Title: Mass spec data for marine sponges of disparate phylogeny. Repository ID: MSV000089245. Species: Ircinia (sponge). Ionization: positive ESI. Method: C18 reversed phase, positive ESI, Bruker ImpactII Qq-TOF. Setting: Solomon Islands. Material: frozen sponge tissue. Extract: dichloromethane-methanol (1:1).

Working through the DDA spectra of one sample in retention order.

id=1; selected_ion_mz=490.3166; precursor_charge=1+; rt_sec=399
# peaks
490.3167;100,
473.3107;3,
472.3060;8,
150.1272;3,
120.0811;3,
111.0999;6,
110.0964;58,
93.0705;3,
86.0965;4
The ion is C28H44NO6+.
Peaks: 86.0965 C5H12N+ | 93.0705 C7H9+ | 110.0964 C7H12N+ | 120.0811 C8H10N+ | 150.1272 C10H16N+ | 472.3060 C28H42NO5+ (loss of H2O) | 490.3167 precursor
Structure candidates for C28H43NO6 [M+H]+, most likely first: Borrelidin, CC1CC(C)CC(C)C(O)C(C#N)=CC=CCC(C2CCCC2C(=O)O)OC(=O)CC(O)C(C)C1, p=0.14 | other, p=0.86

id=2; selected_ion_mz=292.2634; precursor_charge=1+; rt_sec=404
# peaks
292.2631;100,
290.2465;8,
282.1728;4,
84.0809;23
The ion is C19H34NO+.
Peaks: 84.0809 C5H10N+ | 292.2631 precursor

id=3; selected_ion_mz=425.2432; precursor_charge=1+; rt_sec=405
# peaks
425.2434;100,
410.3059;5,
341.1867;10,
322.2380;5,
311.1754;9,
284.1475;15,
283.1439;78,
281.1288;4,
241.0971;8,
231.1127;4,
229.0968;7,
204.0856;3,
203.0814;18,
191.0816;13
Ion C25H33N2O4+, likely [M+H]+ of C25H32N2O4; structure open.
Peaks: 191.0816 C10H11N2O2+ | 203.0814 C11H11N2O2+ | 229.0968 C13H13N2O2+ | 231.1127 C13H15N2O2+ | 241.0971 C14H13N2O2+ | 281.1288 C17H17N2O2+ | 283.1439 C17H19N2O2+ | 311.1754 C19H23N2O2+ | 425.2434 precursor

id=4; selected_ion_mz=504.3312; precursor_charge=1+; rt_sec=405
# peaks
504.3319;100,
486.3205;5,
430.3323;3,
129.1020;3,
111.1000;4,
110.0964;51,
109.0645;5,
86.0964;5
Formula only (level 4): ion C29H46NO6+; adduct uncertain.
Peaks: 86.0964 C5H12N+ | 109.0645 C7H9O+ | 110.0964 C7H12N+ | 430.3323 C27H44NO3+ (loss of C2H2O3) | 486.3205 C29H44NO5+ (loss of H2O) | 504.3319 precursor

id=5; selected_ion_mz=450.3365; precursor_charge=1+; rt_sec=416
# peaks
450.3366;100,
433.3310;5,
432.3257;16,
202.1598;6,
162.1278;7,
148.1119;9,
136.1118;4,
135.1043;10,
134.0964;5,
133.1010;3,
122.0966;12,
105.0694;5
Best ion formula, uncertain: C30H44NO2+.
Peaks: 105.0694 C8H9+ | 122.0966 C8H12N+ | 133.1010 C10H13+ | 134.0964 C9H12N+ | 135.1043 C9H13N+• | 136.1118 C9H14N+ | 148.1119 C10H14N+ | 162.1278 C11H16N+ | 432.3257 C30H42NO+ (loss of H2O) | 450.3366 precursor

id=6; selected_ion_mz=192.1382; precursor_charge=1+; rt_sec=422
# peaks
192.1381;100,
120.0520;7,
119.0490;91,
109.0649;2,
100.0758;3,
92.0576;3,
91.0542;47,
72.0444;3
Neutral formula C12H17NO ([M+H]+); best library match DEET, SMILES CCN(CC)C(=O)c1cccc(C)c1. Compound class: Benzenoids / Benzene and substituted derivatives.
Peaks: 72.0444 C3H6NO+ | 91.0542 C7H7+ | 100.0758 C5H10NO+ (loss of C7H8) | 109.0649 C7H9O+ (loss of C5H9N) | 119.0490 C8H7O+ (loss of C4H11N) | 192.1381 precursor

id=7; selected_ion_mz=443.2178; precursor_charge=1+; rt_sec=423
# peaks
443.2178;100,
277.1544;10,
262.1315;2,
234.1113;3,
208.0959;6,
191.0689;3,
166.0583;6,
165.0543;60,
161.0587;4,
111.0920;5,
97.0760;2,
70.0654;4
The ion is C24H31N2O6+. Class: Benzodioxoles.
Peaks: 70.0654 C4H8N+ | 97.0760 C5H9N2+ | 111.0920 C6H11N2+ | 161.0587 C10H9O2+ | 165.0543 C9H9O3+ | 191.0689 C11H11O3+ | 208.0959 C11H14NO3+ | 234.1113 C13H16NO3+ | 277.1544 C15H21N2O3+ | 443.2178 precursor

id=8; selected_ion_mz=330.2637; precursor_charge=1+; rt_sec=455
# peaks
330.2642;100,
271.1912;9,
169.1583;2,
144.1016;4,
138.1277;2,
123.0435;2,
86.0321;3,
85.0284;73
Fragments are those of a acylcarnitine. Mass fits CAR 11:0, C18H35NO4, as [M+H]+.
Peaks: 85.0284 C4H5O2+ | 144.1016 C7H14NO2+ | 330.2642 precursor

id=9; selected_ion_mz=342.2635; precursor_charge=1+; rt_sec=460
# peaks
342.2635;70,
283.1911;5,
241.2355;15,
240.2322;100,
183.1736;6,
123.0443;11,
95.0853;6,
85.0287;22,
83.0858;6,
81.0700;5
The ion is C19H36NO4+. Class: Fatty Acyls.
Peaks: 81.0700 C6H9+ | 83.0858 C6H11+ | 85.0287 C4H5O2+ | 95.0853 C7H11+ | 123.0443 C7H7O2+ | 183.1736 C12H23O+ | 240.2322 C15H30NO+ | 342.2635 precursor

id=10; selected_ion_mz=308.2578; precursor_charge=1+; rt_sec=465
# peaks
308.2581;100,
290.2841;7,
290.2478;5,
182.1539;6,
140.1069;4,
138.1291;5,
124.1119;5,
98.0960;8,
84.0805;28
Ion C19H34NO2+, likely [M+H]+ of C19H33NO2; structure open.
Peaks: 84.0805 C5H10N+ | 98.0960 C6H12N+ | 124.1119 C8H14N+ | 140.1069 C8H14NO+ | 182.1539 C11H20NO+ | 290.2478 C19H32NO+ (loss of H2O) | 308.2581 precursor

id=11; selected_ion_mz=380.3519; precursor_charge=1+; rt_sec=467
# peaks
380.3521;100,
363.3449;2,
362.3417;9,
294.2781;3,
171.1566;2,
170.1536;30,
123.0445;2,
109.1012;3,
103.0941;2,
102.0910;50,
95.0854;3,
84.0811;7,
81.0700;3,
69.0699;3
The ion is C24H46NO2+.
Peaks: 69.0699 C5H9+ | 81.0700 C6H9+ | 84.0811 C5H10N+ | 95.0854 C7H11+ | 102.0910 C5H12NO+ | 109.1012 C8H13+ | 170.1536 C10H20NO+ | 294.2781 C19H36NO+ (loss of C5H10O) | 362.3417 C24H44NO+ (loss of H2O) | 380.3521 precursor

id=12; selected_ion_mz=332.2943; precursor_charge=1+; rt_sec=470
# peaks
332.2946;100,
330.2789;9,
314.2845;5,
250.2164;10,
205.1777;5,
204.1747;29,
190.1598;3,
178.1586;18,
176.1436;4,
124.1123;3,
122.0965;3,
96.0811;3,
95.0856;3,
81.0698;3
The ion is C22H38NO+.
Peaks: 81.0698 C6H9+ | 95.0856 C7H11+ | 96.0811 C6H10N+ | 122.0965 C8H12N+ | 124.1123 C8H14N+ | 176.1436 C12H18N+ | 178.1586 C12H20N+ | 204.1747 C14H22N+ | 250.2164 C16H28NO+ (loss of C6H10) | 314.2845 C22H36N+ (loss of H2O) | 332.2946 precursor
